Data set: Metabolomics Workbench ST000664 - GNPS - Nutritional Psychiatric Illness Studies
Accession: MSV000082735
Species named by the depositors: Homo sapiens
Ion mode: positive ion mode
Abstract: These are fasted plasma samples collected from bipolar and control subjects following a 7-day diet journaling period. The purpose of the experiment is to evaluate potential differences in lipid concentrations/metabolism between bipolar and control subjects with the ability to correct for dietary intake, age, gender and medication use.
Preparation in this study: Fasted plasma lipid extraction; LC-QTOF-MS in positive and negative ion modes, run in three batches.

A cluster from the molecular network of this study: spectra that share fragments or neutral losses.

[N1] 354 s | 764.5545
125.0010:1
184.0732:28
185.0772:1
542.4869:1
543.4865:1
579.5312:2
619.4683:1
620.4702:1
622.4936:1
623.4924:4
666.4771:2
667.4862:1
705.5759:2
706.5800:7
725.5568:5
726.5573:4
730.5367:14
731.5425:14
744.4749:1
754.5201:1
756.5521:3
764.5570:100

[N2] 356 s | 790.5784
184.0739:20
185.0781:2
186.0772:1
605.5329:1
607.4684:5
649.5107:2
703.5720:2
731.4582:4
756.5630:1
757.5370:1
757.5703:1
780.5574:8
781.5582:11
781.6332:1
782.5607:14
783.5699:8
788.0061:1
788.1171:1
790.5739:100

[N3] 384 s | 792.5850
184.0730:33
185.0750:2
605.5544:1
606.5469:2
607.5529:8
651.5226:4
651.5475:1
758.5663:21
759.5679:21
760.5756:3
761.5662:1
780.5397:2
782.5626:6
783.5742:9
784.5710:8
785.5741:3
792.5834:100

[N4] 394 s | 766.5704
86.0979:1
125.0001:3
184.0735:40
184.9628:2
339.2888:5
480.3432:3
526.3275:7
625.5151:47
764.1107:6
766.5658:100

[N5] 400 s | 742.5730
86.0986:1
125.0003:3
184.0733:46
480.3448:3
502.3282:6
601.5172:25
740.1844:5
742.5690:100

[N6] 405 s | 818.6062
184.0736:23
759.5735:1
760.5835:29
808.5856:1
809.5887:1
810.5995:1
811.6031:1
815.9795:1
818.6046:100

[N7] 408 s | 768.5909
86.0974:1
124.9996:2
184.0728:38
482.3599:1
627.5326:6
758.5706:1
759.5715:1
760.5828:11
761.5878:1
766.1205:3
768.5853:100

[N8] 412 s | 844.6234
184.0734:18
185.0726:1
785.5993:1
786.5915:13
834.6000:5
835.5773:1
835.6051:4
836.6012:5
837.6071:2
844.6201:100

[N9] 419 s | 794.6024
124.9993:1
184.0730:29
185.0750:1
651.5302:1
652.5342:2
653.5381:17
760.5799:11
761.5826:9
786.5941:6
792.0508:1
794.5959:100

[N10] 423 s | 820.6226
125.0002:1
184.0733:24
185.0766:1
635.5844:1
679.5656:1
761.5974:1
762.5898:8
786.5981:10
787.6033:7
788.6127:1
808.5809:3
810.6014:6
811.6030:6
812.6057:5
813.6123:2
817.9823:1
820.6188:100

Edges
N10 = N3 +C2H4 (28.0376)
N8 = N10 +C2 (24.0008)
N10 = N6 +H2 (2.0164)
N10 = N2 +C2H6 (30.0441)
N9 = N3 +H2 (2.0174)
N3 = N1 +C2H4 (28.0305)
N9 = N7 +C2H2 (26.0115)
N7 = N5 +C2H2 (26.0179)
N7 = N4 +H2 (2.0205)

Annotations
N10: [M+H]+ of PC O-40:6, C48H86NO7P (rule-based lipid annotation).
N3: Level 3: PC O-38:6 | C46H82NO7P | [M+H]+.
N8: Lipid: PC O-42:8 (C50H86NO7P, [M+H]+).
N6: Level 3: PC O-40:7 | C48H84NO7P | [M+H]+.
N2: Lipid: PC O-38:7 (C46H80NO7P, [M+H]+).
N9: Lipid: PC O-38:5 (C46H84NO7P, [M+H]+).
N1: [M+H]+ of PC O-36:6, C44H78NO7P (rule-based lipid annotation).
N7: Level 3: PC O-36:4 | C44H82NO7P | [M+H]+.
N5: ether phosphatidylcholine; PC O-34:3; C42H80NO7P; [M+H]+.
N4: [M+H]+ of PC O-36:5, C44H80NO7P (rule-based lipid annotation).
